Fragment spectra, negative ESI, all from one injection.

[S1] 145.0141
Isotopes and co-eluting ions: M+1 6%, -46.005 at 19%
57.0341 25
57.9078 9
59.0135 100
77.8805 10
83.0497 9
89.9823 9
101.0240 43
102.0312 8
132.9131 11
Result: Ion formula C5H5O5-; adduct and structure open. It comes off at 5.8 min. Collision energy 35.
Peak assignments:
- 101.0240 C4H5O3-
- 59.0135 C2H3O2-
- 57.0341 C3H5O-

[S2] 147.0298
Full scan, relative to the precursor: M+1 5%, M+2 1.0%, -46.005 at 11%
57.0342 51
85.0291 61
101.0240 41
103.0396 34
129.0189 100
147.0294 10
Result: 2-Hydroxyglutaric acid, C5H8O5, [M-H]-, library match (level 2). SMILES O=C(O)CCC(O)C(=O)O The isomer 3-Hydroxyglutaric acid (O=C(O)CC(O)CC(=O)O) fits about as well. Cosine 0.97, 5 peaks. It comes off at 5.9 min. Collision energy 35.
Peak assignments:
- 147.0294 C5H7O5- (precursor)
- 129.0189 C5H5O4-
- 103.0396 C4H7O3-
- 101.0240 C4H5O3-
- 85.0291 C4H5O2-
- 57.0342 C3H5O-

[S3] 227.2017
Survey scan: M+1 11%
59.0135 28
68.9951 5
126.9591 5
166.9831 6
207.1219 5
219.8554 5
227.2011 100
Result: Ion formula C14H27O2-; adduct and structure open. It comes off at 5.9 min. Collision energy 35.
Peak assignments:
- 227.2011 C14H27O2- (precursor)
- 59.0135 C2H3O2-
Chance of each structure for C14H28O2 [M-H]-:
- Dodecyl acetate, CCCCCCCCCCCCOC(C)=O 13%
- other 87%

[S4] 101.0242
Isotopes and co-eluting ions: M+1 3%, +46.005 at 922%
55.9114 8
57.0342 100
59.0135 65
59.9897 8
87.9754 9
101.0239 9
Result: Ion formula C4H5O3-; adduct and structure open. It comes off at 5.9 min. Collision energy 35.
Peak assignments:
- 101.0239 C4H5O3- (precursor)
- 59.0135 C2H3O2-
- 57.0342 C3H5O-
Chance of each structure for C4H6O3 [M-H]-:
- 3-hydroxybut-3-enoic Acid, C=C(O)CC(=O)O 9%
- 3-hydroxybut-2-enoic acid, CC(O)=CC(=O)O 4%
- other 87%

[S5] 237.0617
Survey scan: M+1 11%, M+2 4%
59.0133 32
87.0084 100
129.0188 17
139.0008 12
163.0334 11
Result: Ion formula C8H13O8-; adduct and structure open. It comes off at 5.9 min. Collision energy 35.
Peak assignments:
- 129.0188 C5H5O4-
- 87.0084 C3H3O3-
- 59.0133 C2H3O2-
Chance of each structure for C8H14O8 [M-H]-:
- 3-Deoxy-manno-oct-2-ulosonic acid, O=C(O)C1(O)CC(O)C(O)C(C(O)CO)O1 31%
- O=C(O)C(=O)CC(O)C(O)C(O)C(O)CO 25%
- other 44%

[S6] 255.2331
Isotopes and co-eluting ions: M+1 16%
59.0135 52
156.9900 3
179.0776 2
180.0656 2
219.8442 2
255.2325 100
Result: Ion formula C16H31O2-; adduct and structure open. Possibly formed in the source. It comes off at 5.9 min. Collision energy 35.
Peak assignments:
- 255.2325 C16H31O2- (precursor)
- 59.0135 C2H3O2-

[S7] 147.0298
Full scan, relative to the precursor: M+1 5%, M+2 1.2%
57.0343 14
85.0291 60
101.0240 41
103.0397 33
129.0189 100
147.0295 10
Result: [M-H]-, C5H8O5, O=C(O)CCC(O)C(=O)O, 2-Hydroxyglutaric acid [level 2] The spectrum does not separate it from 3-Hydroxyglutaric acid (O=C(O)CC(O)CC(=O)O). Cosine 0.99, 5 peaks. It comes off at 6.0 min. Collision energy 35.
Peak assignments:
- 147.0295 C5H7O5- (precursor)
- 129.0189 C5H5O4-
- 103.0397 C4H7O3-
- 101.0240 C4H5O3-
- 85.0291 C4H5O2-
- 57.0343 C3H5O-

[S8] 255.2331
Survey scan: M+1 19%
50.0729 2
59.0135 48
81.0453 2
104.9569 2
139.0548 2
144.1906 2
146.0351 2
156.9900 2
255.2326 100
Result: Ion formula C16H31O2-; adduct and structure open. Possibly formed in the source. It comes off at 6.0 min. Collision energy 35.
Peak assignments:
- 255.2326 C16H31O2- (precursor)
- 59.0135 C2H3O2-

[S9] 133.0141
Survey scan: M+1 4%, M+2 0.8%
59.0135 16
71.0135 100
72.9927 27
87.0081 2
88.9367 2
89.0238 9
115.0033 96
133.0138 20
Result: [M-H]- of Malic acid (C4H6O5); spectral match. O=C(O)CC(O)C(=O)O Stereochemistry is not determined. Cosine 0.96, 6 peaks. It comes off at 6.0 min. Collision energy 35.
Peak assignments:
- 133.0138 C4H5O5- (precursor)
- 115.0033 C4H3O4-
- 89.0238 C3H5O3-
- 87.0081 C3H3O3-
- 72.9927 C2HO3-
- 71.0135 C3H3O2-
- 59.0135 C2H3O2- acetate or sugar cross-ring ion

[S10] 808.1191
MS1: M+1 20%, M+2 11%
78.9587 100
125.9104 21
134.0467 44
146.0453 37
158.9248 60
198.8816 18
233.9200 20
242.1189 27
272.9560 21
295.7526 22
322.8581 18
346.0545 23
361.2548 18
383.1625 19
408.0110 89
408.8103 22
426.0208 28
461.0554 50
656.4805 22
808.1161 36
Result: C23H38N7O17P3S, seen as [M-H]-; assigned to Acetyl-CoA, CC(=O)SCCNC(=O)CCNC(=O)C(O)C(C)(C)COP(=O)(O)OP(=O)(O)OCC1OC(n2cnc3c(N)ncnc32)C(O)C1OP(=O)(O)O. It comes off at 6.0 min. Collision energy 35.
Peak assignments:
- 808.1161 C23H37N7O17P3S- (precursor)
- 233.9200 CH2NO9P2-
- 146.0453 C5H8NO4-
- 134.0467 C5H4N5- deprotonated adenine
- 78.9587 O3P- metaphosphate
Chance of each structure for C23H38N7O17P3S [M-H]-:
- Acetyl-CoA, CC(=O)SCCNC(=O)CCNC(=O)C(O)C(C)(C)COP(=O)(O)OP(=O)(O)OCC1OC(n2cnc3c(N)ncnc32)C(O)C1OP(=O)(O)O 90%
- other 10%

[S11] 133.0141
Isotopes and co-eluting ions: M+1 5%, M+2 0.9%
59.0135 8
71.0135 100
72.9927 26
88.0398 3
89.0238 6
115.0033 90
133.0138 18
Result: Ion formula C4H5O5-; adduct and structure open. It comes off at 6.1 min. Collision energy 35.
Peak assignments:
- 133.0138 C4H5O5- (precursor)
- 115.0033 C4H3O4-
- 89.0238 C3H5O3-
- 72.9927 C2HO3-
- 71.0135 C3H3O2-
- 59.0135 C2H3O2-

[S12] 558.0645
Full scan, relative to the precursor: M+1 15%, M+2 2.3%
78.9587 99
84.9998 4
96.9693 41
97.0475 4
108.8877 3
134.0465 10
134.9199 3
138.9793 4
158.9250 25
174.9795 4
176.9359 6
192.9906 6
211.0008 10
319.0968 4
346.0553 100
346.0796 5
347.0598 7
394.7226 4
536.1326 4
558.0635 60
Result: Putatively Adenosine 5'-diphosphoribose (C15H23N5O14P2, [M-H]-): Nc1ncnc2c1ncn2C1OC(COP(=O)(O)OP(=O)(O)OCC2OC(O)C(O)C2O)C(O)C1O Alternative with the same formula: Nc1ncnc2c1ncn2C1OC(COP(=O)(O)OP(=O)(O)OCC(O)C(O)C(O)C=O)C(O)C1O. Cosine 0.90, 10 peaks. It comes off at 6.1 min. Collision energy 35.
Peak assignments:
- 558.0635 C15H22N5O14P2- (precursor)
- 346.0553 C10H13N5O7P-
- 211.0008 C5H8O7P-
- 174.9795 C5H4O5P-
- 138.9793 C2H4O5P-
- 134.0465 C5H4N5-
- 96.9693 H2O4P-
- 78.9587 O3P-

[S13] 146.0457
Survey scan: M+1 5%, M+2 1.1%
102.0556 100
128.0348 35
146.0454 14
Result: Ion formula C5H8NO4-; adduct and structure open. It comes off at 6.2 min. Collision energy 35.
Peak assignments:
- 146.0454 C5H8NO4- (precursor)
- 128.0348 C5H6NO3-
- 102.0556 C4H8NO2-

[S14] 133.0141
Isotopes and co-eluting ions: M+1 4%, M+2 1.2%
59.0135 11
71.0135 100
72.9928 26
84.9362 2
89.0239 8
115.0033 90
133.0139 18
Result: Ion formula C4H5O5-; adduct and structure open. It comes off at 6.2 min. Collision energy 35.
Peak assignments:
- 133.0139 C4H5O5- (precursor)
- 115.0033 C4H3O4-
- 89.0239 C3H5O3-
- 72.9928 C2HO3-
- 71.0135 C3H3O2-
- 59.0135 C2H3O2-

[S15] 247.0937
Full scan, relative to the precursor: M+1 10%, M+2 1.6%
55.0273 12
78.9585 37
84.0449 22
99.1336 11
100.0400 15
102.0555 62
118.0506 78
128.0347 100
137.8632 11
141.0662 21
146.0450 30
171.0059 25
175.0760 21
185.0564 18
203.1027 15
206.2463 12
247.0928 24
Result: Likely formula C9H16N2O6 ([M-H]-, ion C9H15N2O6-). It comes off at 6.2 min. Collision energy 35.
Peak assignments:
- 247.0928 C9H15N2O6- (precursor)
- 203.1027 C8H15N2O4-
- 185.0564 C7H9N2O4-
- 146.0450 C5H8NO4-
- 141.0662 C6H9N2O2-
- 128.0347 C5H6NO3-
- 118.0506 C4H8NO3-
- 102.0555 C4H8NO2-
- 100.0400 C4H6NO2-
- 84.0449 C4H6NO-
Chance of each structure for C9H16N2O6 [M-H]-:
- Thr-Glu, CC(O)C(N)C(=O)NC(CCC(=O)O)C(=O)O 18%
- CC(OC(=O)C(N)CCC(=O)O)C(N)C(=O)O 4%
- other 78%

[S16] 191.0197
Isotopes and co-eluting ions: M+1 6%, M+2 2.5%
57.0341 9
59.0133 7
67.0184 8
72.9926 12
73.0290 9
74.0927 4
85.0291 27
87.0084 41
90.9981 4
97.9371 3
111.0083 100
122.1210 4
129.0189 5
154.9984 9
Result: Citric acid, C6H8O7, [M-H]-, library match (level 2). SMILES OC(CC(=O)O)(CC(=O)O)C(=O)O. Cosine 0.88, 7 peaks. It comes off at 6.2 min. Collision energy 35.
Peak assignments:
- 129.0189 C5H5O4-
- 111.0083 C5H3O3-
- 87.0084 C3H3O3-
- 85.0291 C4H5O2-
- 67.0184 C4H3O-
- 59.0133 C2H3O2- acetate or sugar cross-ring ion
- 57.0341 C3H5O-

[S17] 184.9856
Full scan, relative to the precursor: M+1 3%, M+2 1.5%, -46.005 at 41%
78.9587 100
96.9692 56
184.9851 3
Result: Ion formula C3H6O7P-; adduct and structure open. It comes off at 6.2 min. Collision energy 35.
Peak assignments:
- 184.9851 C3H6O7P- (precursor)
- 96.9692 H2O4P-
- 78.9587 O3P-

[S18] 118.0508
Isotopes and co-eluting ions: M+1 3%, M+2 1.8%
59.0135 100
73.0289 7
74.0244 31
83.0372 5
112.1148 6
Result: Likely formula C4H9NO3 ([M-H]-, ion C4H8NO3-). It comes off at 6.2 min. Collision energy 35.
Peak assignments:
- 74.0244 C2H4NO2-
- 73.0289 C3H5O2-
- 59.0135 C2H3O2-
Chance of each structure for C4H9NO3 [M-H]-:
- threonine, CC(O)C(N)C(=O)O 43%
- N-hydroxy-N-(2-hydroxyethyl)acetamide, CC(=O)N(O)CCO 9%
- .gamma.-Amino-.beta.-hydroxybutyric acid, NCC(O)CC(=O)O 8%
- N-ethoxy-N-hydroxyacetamide, CCON(O)C(C)=O 8%
- N-hydroxy-N-(1-hydroxyethyl)acetamide, CC(=O)N(O)C(C)O 5%
- other 27%

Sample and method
Organism or sample type: Vibrio cholerae
Instrument: Thermo Fusion Orbitrap
Study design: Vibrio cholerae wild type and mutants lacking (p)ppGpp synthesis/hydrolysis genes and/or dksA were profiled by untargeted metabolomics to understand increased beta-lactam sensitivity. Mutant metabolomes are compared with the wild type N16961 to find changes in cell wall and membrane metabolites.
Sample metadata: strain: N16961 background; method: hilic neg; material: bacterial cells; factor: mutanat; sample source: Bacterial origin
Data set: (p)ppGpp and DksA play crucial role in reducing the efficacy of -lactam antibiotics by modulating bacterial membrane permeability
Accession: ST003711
